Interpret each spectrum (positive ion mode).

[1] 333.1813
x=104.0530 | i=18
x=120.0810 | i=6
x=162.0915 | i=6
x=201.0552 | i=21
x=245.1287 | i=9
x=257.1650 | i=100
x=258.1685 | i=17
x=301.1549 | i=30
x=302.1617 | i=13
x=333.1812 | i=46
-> Ion C18H25N2O4+, likely [M+H]+ of C18H24N2O4; structure open. Confidence 0.93. It comes off at 3.5 min.
Peaks:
  333.1812 C18H25N2O4+ precursor
  301.1549 C17H21N2O3+ (loss of CH4O)
  257.1650 C16H21N2O+ (loss of C2H4O3)
  245.1287 C14H17N2O2+ (loss of C4H8O2)
  201.0552 C12H9O3+
  162.0915 C10H12NO+
  120.0810 C8H10N+

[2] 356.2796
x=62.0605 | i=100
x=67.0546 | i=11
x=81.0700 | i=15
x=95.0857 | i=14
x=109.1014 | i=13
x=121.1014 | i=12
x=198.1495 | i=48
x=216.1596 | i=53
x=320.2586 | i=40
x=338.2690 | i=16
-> Ion formula C20H38NO4+; adduct and structure open. Confidence 1.00. It comes off at 3.5 min.
Peaks:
  338.2690 C20H36NO3+ (loss of H2O)
  320.2586 C20H34NO2+ (loss of 2 H2O)
  216.1596 C11H22NO3+
  198.1495 C11H20NO2+
  121.1014 C9H13+
  109.1014 C8H13+
  95.0857 C7H11+
  81.0700 C6H9+
  67.0546 C5H7+
  62.0605 C2H8NO+

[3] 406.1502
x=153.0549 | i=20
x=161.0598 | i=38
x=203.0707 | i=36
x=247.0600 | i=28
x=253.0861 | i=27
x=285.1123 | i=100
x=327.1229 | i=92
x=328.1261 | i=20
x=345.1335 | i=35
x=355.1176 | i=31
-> Ion C20H24NO8+, likely [M+NH4]+ of C20H20O8; structure open. Confidence 0.96. It comes off at 3.4 min.
Possible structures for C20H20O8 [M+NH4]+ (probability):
  COc1cc(C2Oc3c(OC)cc(CCC(=O)O)cc3C2C(=O)O)ccc1O (in silico), p=12%
  COc1cc(C2OC(O)C3C(c4ccc(O)c(OC)c4)OC(=O)C23)ccc1O, p=4%
  COc1cc(C2c3cc(O)c(OC)cc3C(CC(=O)O)C2C(=O)O)ccc1O, p=4%
  not listed, p=80%
Peaks:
  345.1335 C19H21O6+ (loss of CH3NO2)
  327.1229 C19H19O5+ (loss of CH5NO3)
  285.1123 C17H17O4+
  253.0861 C16H13O3+
  247.0600 C13H11O5+
  203.0707 C12H11O3+
  161.0598 C10H9O2+
  153.0549 C8H9O3+

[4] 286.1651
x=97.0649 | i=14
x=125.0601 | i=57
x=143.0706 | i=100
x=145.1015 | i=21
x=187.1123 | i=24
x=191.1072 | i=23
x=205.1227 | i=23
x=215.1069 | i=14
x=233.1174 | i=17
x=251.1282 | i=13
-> Ion formula C14H24NO5+; adduct and structure open. Confidence 1.00. It comes off at 3.5 min.
Peaks:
  251.1282 C14H19O4+ (loss of H2O + NH3)
  233.1174 C14H17O3+ (loss of 2 H2O + NH3)
  215.1069 C14H15O2+ (loss of H9NO3)
  205.1227 C13H17O2+ (loss of CH7NO3)
  191.1072 C12H15O2+ (loss of C2H9NO3)
  187.1123 C13H15O+ (loss of CH9NO4)
  145.1015 C11H13+
  143.0706 C7H11O3+
  125.0601 C7H9O2+
  97.0649 C6H9O+

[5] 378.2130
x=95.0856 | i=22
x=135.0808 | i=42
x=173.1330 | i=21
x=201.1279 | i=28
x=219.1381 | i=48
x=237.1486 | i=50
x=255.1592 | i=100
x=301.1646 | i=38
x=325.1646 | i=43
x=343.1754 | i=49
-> Ion C17H32NO8+, likely [M+NH4]+ of C17H28O8; structure open. Confidence 0.95. It comes off at 3.5 min.
Peaks:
  343.1754 C17H27O7+ (loss of H2O + NH3)
  325.1646 C17H25O6+ (loss of 2 H2O + NH3)
  301.1646 C15H25O6+ (loss of C2H7NO2)
  255.1592 C14H23O4+
  237.1486 C14H21O3+
  219.1381 C14H19O2+
  201.1279 C14H17O+
  173.1330 C13H17+
  135.0808 C9H11O+
  95.0856 C7H11+

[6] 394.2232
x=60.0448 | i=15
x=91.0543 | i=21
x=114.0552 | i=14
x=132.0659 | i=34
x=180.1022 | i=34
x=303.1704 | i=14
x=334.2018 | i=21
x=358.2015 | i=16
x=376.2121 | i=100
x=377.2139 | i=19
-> Ion C21H32NO6+, likely [M+H]+ of C21H31NO6; structure open. Confidence 0.85. It comes off at 3.4 min.
Peaks:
  376.2121 C21H30NO5+ (loss of H2O)
  358.2015 C21H28NO4+ (loss of 2 H2O)
  334.2018 C19H28NO4+ (loss of C2H4O2)
  180.1022 C10H14NO2+
  132.0659 C5H10NO3+
  114.0552 C5H8NO2+
  91.0543 C7H7+
  60.0448 C2H6NO+

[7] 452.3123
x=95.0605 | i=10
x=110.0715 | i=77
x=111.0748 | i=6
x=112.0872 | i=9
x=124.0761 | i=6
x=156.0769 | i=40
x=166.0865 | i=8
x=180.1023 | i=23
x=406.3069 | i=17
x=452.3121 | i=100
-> Ion C24H42N3O5+, likely [M+H]+ of C24H41N3O5; structure open. Confidence 0.82. It comes off at 3.5 min.
Possible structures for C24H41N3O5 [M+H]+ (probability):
  O=C(CCCCCCCC1OC1CCCCCCCCO)NC(Cc1cnc[nH]1)C(=O)O (in silico), p=8%
  O=C(O)CCCCCCCCCCCCCCCCC(=O)NC(Cc1cnc[nH]1)C(=O)O (in silico), p=8%
  not listed, p=84%
Peaks:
  452.3121 C24H42N3O5+ precursor
  406.3069 C23H40N3O3+ (loss of CH2O2)
  180.1023 C10H14NO2+
  166.0865 C9H12NO2+
  156.0769 C6H10N3O2+
  124.0761 C7H10NO+
  112.0872 C5H10N3+
  110.0715 C5H8N3+
  95.0605 C5H7N2+

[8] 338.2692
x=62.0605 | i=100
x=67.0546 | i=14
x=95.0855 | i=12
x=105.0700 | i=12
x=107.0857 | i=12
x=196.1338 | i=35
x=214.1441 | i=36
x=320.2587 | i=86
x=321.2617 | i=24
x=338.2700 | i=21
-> Ion formula C20H36NO3+; adduct and structure open. Confidence 1.00. It comes off at 3.5 min.
Peaks:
  338.2700 C20H36NO3+ precursor
  320.2587 C20H34NO2+ (loss of H2O)
  214.1441 C11H20NO3+
  196.1338 C11H18NO2+
  107.0857 C8H11+
  105.0700 C8H9+
  95.0855 C7H11+
  67.0546 C5H7+
  62.0605 C2H8NO+

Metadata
Source: Homo sapiens
Acquired on: Q Exactive
Preparation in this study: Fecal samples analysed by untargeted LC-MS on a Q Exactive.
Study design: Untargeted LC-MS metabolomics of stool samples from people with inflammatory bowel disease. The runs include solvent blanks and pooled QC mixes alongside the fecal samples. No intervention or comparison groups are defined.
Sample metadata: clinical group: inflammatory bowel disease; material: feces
Dataset: IBD Stool Samples Metabolomics
